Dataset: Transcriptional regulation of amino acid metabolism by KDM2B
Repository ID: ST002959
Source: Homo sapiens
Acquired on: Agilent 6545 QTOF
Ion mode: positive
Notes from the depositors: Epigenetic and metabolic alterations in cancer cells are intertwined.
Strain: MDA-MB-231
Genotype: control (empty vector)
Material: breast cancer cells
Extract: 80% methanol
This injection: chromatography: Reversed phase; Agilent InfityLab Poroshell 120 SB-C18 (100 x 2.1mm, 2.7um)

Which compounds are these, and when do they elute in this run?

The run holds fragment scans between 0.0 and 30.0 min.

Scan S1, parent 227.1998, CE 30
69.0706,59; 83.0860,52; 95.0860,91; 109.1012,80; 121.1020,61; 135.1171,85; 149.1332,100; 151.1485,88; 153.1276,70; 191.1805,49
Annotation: Likely formula C14H26O2 ([M+H]+, ion C14H27O2+). Retention time: 13.8 min.
Assigned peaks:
m/z 69.0706 C5H9+
m/z 83.0860 C6H11+
m/z 95.0860 C7H11+
m/z 109.1012 C8H13+
m/z 121.1020 C9H13+
m/z 149.1332 C11H17+
m/z 151.1485 C11H19+
m/z 153.1276 C10H17O+
m/z 191.1805 C14H23+

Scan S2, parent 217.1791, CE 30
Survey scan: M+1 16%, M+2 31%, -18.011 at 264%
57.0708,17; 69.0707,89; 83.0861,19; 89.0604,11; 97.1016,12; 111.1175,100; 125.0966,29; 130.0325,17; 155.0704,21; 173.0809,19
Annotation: Likely formula C12H24O3 ([M+H]+, ion C12H25O3+). Retention time: 14.2 min.
Assigned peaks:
m/z 57.0708 C4H9+
m/z 69.0707 C5H9+
m/z 83.0861 C6H11+
m/z 97.1016 C7H13+
m/z 111.1175 C8H15+

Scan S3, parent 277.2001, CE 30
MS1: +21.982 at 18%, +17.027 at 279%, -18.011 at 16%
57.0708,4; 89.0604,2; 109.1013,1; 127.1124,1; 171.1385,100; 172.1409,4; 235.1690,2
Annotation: Likely formula C14H28O5 ([M+H]+, ion C14H29O5+). Retention time: 14.0 min.
Possible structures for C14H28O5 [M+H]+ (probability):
2-[2-(2-hydroxyethoxy)ethoxy]ethyl octanoate, CCCCCCCC(=O)OCCOCCOCCO, p=0.46
not listed, p=0.54
Assigned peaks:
m/z 171.1385 C10H19O2+

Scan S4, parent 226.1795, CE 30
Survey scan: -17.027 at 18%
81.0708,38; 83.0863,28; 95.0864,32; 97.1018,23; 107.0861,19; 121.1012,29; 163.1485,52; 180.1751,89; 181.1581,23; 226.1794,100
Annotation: Composition C13H24NO2+; not identified further. Retention time: 13.4 min.
Possible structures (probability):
13-amino-13-oxotridecanoic acid, NC(=O)CCCCCCCCCCCC(=O)O as [M+H-H2O]+ (in silico), p=0.09
azacyclotetradecane-2,14-dione, O=C1CCCCCCCCCCCC(=O)N1 as [M+H]+, p=0.03
12-(methylamino)-12-oxododecanoic acid, CNC(=O)CCCCCCCCCCC(=O)O as [M+H-H2O]+, p=0.03
not listed, p=0.85
Assigned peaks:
m/z 81.0708 C6H9+
m/z 83.0863 C6H11+
m/z 95.0864 C7H11+
m/z 97.1018 C7H13+
m/z 107.0861 C8H11+
m/z 121.1012 C9H13+
m/z 163.1485 C12H19+
m/z 180.1751 C12H22N+
m/z 226.1794 precursor

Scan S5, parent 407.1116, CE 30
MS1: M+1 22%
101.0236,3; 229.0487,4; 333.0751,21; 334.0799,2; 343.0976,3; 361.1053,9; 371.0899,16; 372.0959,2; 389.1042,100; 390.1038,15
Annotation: Likely formula C23H18O7 ([M+H]+, ion C23H19O7+). Likely class: Benzene and substituted derivatives. Retention time: 14.2 min.
Possible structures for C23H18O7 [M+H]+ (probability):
O=C(O)CCC(=O)c1ccc(Oc2ccc(Oc3ccc(C(=O)O)cc3)cc2)cc1 (in silico), p=0.19
not listed, p=0.81
Assigned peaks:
m/z 389.1042 C23H17O6+

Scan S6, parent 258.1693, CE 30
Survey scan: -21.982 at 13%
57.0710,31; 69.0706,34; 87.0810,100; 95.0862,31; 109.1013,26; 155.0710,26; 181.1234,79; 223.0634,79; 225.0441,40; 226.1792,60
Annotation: Likely formula C13H20O4 ([M+NH4]+, ion C13H24NO4+). Retention time: 13.5 min.
Assigned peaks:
m/z 57.0710 C4H9+
m/z 69.0706 C5H9+
m/z 87.0810 C5H11O+
m/z 95.0862 C7H11+
m/z 109.1013 C8H13+
m/z 155.0710 C8H11O3+
m/z 181.1234 C11H17O2+

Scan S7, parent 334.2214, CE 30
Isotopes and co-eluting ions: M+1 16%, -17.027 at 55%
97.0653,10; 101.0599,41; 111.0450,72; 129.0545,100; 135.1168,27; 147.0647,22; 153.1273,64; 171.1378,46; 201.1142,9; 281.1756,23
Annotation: Likely formula C16H28O6 ([M+NH4]+, ion C16H32NO6+). Retention time: 13.8 min.
Possible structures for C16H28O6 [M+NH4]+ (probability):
O=C(O)CCCCCCCCCOC(=O)CCCCC(=O)O (in silico), p=0.17
not listed, p=0.83
Assigned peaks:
m/z 97.0653 C6H9O+
m/z 101.0599 C5H9O2+
m/z 111.0450 C6H7O2+
m/z 129.0545 C6H9O3+
m/z 135.1168 C10H15+
m/z 147.0647 C6H11O4+
m/z 153.1273 C10H17O+
m/z 171.1378 C10H19O2+
m/z 281.1756 C16H25O4+

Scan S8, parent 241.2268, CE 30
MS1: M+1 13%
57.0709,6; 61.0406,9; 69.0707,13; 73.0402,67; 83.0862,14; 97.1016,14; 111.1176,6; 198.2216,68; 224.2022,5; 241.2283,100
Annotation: Likely formula C14H28N2O ([M+H]+, ion C14H29N2O+). Retention time: 13.9 min.
Possible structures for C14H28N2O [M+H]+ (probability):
5,5-dipentyl-1,3-diazinan-2-one, CCCCCC1(CCCCC)CNC(=O)NC1, p=0.08
4-undecylimidazolidin-2-one, CCCCCCCCCCCC1CNC(=O)N1, p=0.08
not listed, p=0.84
Assigned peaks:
m/z 57.0709 C4H9+
m/z 69.0707 C5H9+
m/z 73.0402 C2H5N2O+
m/z 83.0862 C6H11+
m/z 97.1016 C7H13+
m/z 111.1176 C8H15+
m/z 198.2216 C13H28N+
m/z 224.2022 C14H26NO+
m/z 241.2283 precursor

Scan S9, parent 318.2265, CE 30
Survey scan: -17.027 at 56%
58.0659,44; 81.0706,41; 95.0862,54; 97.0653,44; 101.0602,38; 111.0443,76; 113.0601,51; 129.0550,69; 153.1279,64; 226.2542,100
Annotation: Composition C16H32NO5+; not identified further. Retention time: 14.0 min.
Assigned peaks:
m/z 81.0706 C6H9+
m/z 95.0862 C7H11+
m/z 97.0653 C6H9O+
m/z 101.0602 C5H9O2+
m/z 111.0443 C6H7O2+
m/z 113.0601 C6H9O2+
m/z 129.0550 C6H9O3+
m/z 153.1279 C10H17O+

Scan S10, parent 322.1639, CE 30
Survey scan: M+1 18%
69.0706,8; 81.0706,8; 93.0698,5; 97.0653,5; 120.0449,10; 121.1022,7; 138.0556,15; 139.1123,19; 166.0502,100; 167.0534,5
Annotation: Composition C17H24NO5+; not identified further. Retention time: 14.4 min.
Assigned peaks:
m/z 69.0706 C5H9+
m/z 81.0706 C6H9+
m/z 93.0698 C7H9+
m/z 97.0653 C6H9O+
m/z 120.0449 C7H6NO+
m/z 121.1022 C9H13+
m/z 138.0556 C7H8NO2+
m/z 139.1123 C9H15O+
m/z 166.0502 C8H8NO3+

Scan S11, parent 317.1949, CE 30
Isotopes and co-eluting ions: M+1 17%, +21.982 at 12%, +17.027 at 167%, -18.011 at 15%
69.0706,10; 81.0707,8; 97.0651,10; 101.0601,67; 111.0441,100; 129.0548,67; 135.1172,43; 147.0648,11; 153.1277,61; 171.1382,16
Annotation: Likely formula C16H28O6 ([M+H]+, ion C16H29O6+). Retention time: 13.8 min.
Assigned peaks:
m/z 69.0706 C5H9+
m/z 81.0707 C6H9+
m/z 97.0651 C6H9O+
m/z 101.0601 C5H9O2+
m/z 111.0441 C6H7O2+
m/z 129.0548 C6H9O3+
m/z 135.1172 C10H15+
m/z 147.0648 C6H11O4+
m/z 153.1277 C10H17O+
m/z 171.1382 C10H19O2+

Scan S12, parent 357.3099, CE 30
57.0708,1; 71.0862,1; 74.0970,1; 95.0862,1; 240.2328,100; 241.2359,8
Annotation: Composition C20H41N2O3+; not identified further. Retention time: 14.1 min.
Possible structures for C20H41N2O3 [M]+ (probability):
CCCCCCCCCCCC(=O)NCCC[N+](C)(C)CC(=O)OC, p=0.30
CCCCCCCCCCCC(=O)NCCC[N+](C)(C)CCC(=O)O (in silico), p=0.05
CCCCCCCCCCCC(=O)NCCC[N+](C)(C)C(C)C(=O)O (in silico), p=0.03
not listed, p=0.62
Assigned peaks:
m/z 240.2328 C15H30NO+

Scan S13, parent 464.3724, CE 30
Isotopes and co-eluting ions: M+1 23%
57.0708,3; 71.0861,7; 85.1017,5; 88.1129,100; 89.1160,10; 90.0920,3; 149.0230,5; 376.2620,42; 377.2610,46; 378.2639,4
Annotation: Composition C28H50NO4+; not identified further. Retention time: 13.1 min.
Assigned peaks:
m/z 71.0861 C5H11+
m/z 85.1017 C6H13+
m/z 149.0230 C8H5O3+
m/z 376.2620 C23H36O4+•

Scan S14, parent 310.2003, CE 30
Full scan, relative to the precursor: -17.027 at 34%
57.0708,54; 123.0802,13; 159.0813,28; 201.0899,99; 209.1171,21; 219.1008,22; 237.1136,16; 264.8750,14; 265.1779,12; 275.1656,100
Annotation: Likely formula C17H24O4 ([M+NH4]+, ion C17H28NO4+). Retention time: 13.5 min.
Assigned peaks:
m/z 57.0708 C4H9+
m/z 123.0802 C8H11O+
m/z 159.0813 C11H11O+
m/z 209.1171 C12H17O3+
m/z 237.1136 C13H17O4+
m/z 275.1656 C17H23O3+

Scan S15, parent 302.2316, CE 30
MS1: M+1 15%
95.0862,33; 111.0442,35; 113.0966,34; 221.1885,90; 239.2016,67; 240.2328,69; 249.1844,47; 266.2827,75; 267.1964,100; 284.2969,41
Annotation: Composition C16H32NO4+; not identified further. Retention time: 14.0 min.
Assigned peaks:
m/z 95.0862 C7H11+
m/z 111.0442 C6H7O2+
m/z 113.0966 C7H13O+
m/z 239.2016 C15H27O2+
m/z 240.2328 C15H30NO+
m/z 267.1964 C16H27O3+

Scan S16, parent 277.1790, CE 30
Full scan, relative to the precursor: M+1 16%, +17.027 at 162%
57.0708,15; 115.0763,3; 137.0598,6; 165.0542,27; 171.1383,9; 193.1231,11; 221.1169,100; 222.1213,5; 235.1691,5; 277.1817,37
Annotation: Likely formula C17H24O3 ([M+H]+, ion C17H25O3+). Retention time: 14.1 min.
Assigned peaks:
m/z 57.0708 C4H9+
m/z 137.0598 C8H9O2+
m/z 165.0542 C9H9O3+
m/z 171.1383 C10H19O2+
m/z 193.1231 C12H17O2+
m/z 221.1169 C13H17O3+
m/z 235.1691 C15H23O2+
m/z 277.1817 precursor

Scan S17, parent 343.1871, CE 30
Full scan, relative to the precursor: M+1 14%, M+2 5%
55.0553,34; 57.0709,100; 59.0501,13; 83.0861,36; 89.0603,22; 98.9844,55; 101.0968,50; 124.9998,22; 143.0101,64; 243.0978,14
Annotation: Likely formula C14H31O7P ([M+H]+, ion C14H32O7P+). Likely class: Organic phosphoric acids and derivatives. Retention time: 13.3 min.
Possible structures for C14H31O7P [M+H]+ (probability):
bis(2-butoxyethyl) 2-hydroxyethyl phosphate, CCCCOCCOP(=O)(OCCO)OCCOCCCC, p=0.30
CCCCOCCOCCOP(=O)(O)OCCOCCCC (in silico), p=0.11
not listed, p=0.59
Assigned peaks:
m/z 55.0553 C4H7+
m/z 57.0709 C4H9+
m/z 59.0501 C3H7O+
m/z 83.0861 C6H11+
m/z 89.0603 C4H9O2+
m/z 98.9844 H4O4P+
m/z 101.0968 C6H13O+
m/z 124.9998 C2H6O4P+
m/z 143.0101 C2H8O5P+

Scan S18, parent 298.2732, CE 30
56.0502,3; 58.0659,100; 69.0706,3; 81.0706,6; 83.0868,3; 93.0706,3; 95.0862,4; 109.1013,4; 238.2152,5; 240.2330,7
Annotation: Composition C18H36NO2+; not identified further. Retention time: 14.0 min.
Assigned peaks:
m/z 58.0659 C3H8N+
m/z 81.0706 C6H9+
m/z 95.0862 C7H11+
m/z 109.1013 C8H13+
m/z 240.2330 C15H30NO+

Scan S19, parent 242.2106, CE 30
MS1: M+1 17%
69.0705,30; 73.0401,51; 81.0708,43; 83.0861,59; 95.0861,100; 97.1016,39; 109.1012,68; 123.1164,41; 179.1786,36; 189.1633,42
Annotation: Composition C14H28NO2+; not identified further. Retention time: 13.5 min.
Assigned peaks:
m/z 69.0705 C5H9+
m/z 81.0708 C6H9+
m/z 83.0861 C6H11+
m/z 95.0861 C7H11+
m/z 97.1016 C7H13+
m/z 109.1012 C8H13+
m/z 123.1164 C9H15+
m/z 189.1633 C14H21+

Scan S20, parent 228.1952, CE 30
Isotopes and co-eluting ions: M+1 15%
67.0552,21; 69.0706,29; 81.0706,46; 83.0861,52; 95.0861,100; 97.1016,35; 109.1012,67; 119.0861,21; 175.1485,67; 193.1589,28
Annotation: Composition C13H26NO2+; not identified further. Likely class: Fatty Acyls. Retention time: 13.4 min.
Assigned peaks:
m/z 67.0552 C5H7+
m/z 69.0706 C5H9+
m/z 81.0706 C6H9+
m/z 83.0861 C6H11+
m/z 95.0861 C7H11+
m/z 97.1016 C7H13+
m/z 109.1012 C8H13+
m/z 119.0861 C9H11+
m/z 175.1485 C13H19+
m/z 193.1589 C13H21O+

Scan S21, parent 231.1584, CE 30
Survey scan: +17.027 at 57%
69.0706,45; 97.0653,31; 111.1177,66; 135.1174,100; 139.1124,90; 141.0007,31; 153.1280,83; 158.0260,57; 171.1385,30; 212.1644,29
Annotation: Likely formula C12H22O4 ([M+H]+, ion C12H23O4+). Retention time: 13.8 min.
Possible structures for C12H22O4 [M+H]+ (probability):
Dodecanedioic acid, O=C(O)CCCCCCCCCCC(=O)O, p=0.28
11-methoxy-11-oxoundecanoic acid, COC(=O)CCCCCCCCCC(=O)O, p=0.12
not listed, p=0.60
Assigned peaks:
m/z 69.0706 C5H9+
m/z 97.0653 C6H9O+
m/z 111.1177 C8H15+
m/z 135.1174 C10H15+
m/z 139.1124 C9H15O+
m/z 153.1280 C10H17O+
m/z 171.1385 C10H19O2+

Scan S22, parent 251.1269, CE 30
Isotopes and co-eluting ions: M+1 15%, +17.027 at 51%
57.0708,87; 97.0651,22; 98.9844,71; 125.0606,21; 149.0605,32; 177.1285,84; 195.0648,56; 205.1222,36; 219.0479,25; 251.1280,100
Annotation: Likely formula C14H18O4 ([M+H]+, ion C14H19O4+). Retention time: 13.6 min.
Assigned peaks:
m/z 57.0708 C4H9+
m/z 97.0651 C6H9O+
m/z 125.0606 C7H9O2+
m/z 149.0605 C9H9O2+
m/z 177.1285 C12H17O+
m/z 195.0648 C10H11O4+
m/z 205.1222 C13H17O2+
m/z 251.1280 precursor

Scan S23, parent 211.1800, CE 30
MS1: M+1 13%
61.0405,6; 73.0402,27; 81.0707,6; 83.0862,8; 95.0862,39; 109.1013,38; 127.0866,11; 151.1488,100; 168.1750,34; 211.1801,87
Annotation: Composition C12H23N2O+; not identified further. Retention time: 13.5 min.
Assigned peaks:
m/z 73.0402 C2H5N2O+
m/z 81.0707 C6H9+
m/z 83.0862 C6H11+
m/z 95.0862 C7H11+
m/z 109.1013 C8H13+
m/z 127.0866 C6H11N2O+
m/z 151.1488 C11H19+
m/z 168.1750 C11H22N+
m/z 211.1801 precursor

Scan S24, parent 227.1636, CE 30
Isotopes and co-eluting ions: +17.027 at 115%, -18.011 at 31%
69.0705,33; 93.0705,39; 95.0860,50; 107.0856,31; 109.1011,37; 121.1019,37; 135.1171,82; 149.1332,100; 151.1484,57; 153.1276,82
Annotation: Level 3: related to the [M+H]+ ion of Methyl jasmonate, CCC=CCC1C(=O)CCC1CC(=O)OC, with +H2 (+2.0157 Da). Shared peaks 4, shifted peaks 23. Formula C13H22O3, [M+H]+. The formula is firmer than the structure. Retention time: 13.9 min.
Assigned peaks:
m/z 69.0705 C5H9+
m/z 93.0705 C7H9+
m/z 95.0860 C7H11+
m/z 107.0856 C8H11+
m/z 109.1011 C8H13+
m/z 121.1019 C9H13+
m/z 135.1171 C10H15+
m/z 149.1332 C11H17+
m/z 153.1276 C10H17O+

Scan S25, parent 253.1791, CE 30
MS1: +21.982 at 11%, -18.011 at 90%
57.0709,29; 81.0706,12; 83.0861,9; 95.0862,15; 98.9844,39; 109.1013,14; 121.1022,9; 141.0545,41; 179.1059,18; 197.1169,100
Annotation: Likely formula C15H24O3 ([M+H]+, ion C15H25O3+). Retention time: 14.1 min.
Assigned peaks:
m/z 57.0709 C4H9+
m/z 81.0706 C6H9+
m/z 83.0861 C6H11+
m/z 95.0862 C7H11+
m/z 109.1013 C8H13+
m/z 121.1022 C9H13+
m/z 141.0545 C7H9O3+
m/z 197.1169 C11H17O3+

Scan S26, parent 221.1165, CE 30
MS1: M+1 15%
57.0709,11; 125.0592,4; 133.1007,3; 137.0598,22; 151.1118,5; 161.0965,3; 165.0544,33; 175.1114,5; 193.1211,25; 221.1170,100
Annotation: Composition C13H17O3+; not identified further. Retention time: 14.1 min.
Assigned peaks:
m/z 57.0709 C4H9+
m/z 125.0592 C7H9O2+
m/z 133.1007 C10H13+
m/z 137.0598 C8H9O2+
m/z 151.1118 C10H15O+
m/z 161.0965 C11H13O+
m/z 165.0544 C9H9O3+
m/z 175.1114 C12H15O+
m/z 221.1170 precursor

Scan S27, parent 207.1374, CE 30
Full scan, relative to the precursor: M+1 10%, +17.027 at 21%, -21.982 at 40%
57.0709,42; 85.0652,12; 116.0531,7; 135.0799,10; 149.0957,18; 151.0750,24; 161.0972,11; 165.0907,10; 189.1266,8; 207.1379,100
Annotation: Composition C13H19O2+; not identified further. Possibly formed in the source. Retention time: 13.7 min.
Assigned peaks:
m/z 57.0709 C4H9+
m/z 85.0652 C5H9O+
m/z 135.0799 C9H11O+
m/z 149.0957 C10H13O+
m/z 151.0750 C9H11O2+
m/z 161.0972 C11H13O+
m/z 165.0907 C10H13O2+
m/z 207.1379 precursor

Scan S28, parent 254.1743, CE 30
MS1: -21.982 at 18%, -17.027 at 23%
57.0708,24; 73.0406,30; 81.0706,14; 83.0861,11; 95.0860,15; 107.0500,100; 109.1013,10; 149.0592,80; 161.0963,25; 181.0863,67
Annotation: Likely formula C14H20O3 ([M+NH4]+, ion C14H24NO3+). Retention time: 13.9 min.
Possible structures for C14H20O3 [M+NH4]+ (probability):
methyl 3-[4-[(2-methylpropan-2-yl)oxy]phenyl]propanoate, COC(=O)CCc1ccc(OC(C)(C)C)cc1, p=0.29
not listed, p=0.71
Assigned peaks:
m/z 57.0708 C4H9+
m/z 81.0706 C6H9+
m/z 83.0861 C6H11+
m/z 95.0860 C7H11+
m/z 107.0500 C7H7O+
m/z 109.1013 C8H13+
m/z 161.0963 C11H13O+
m/z 181.0863 C10H13O3+
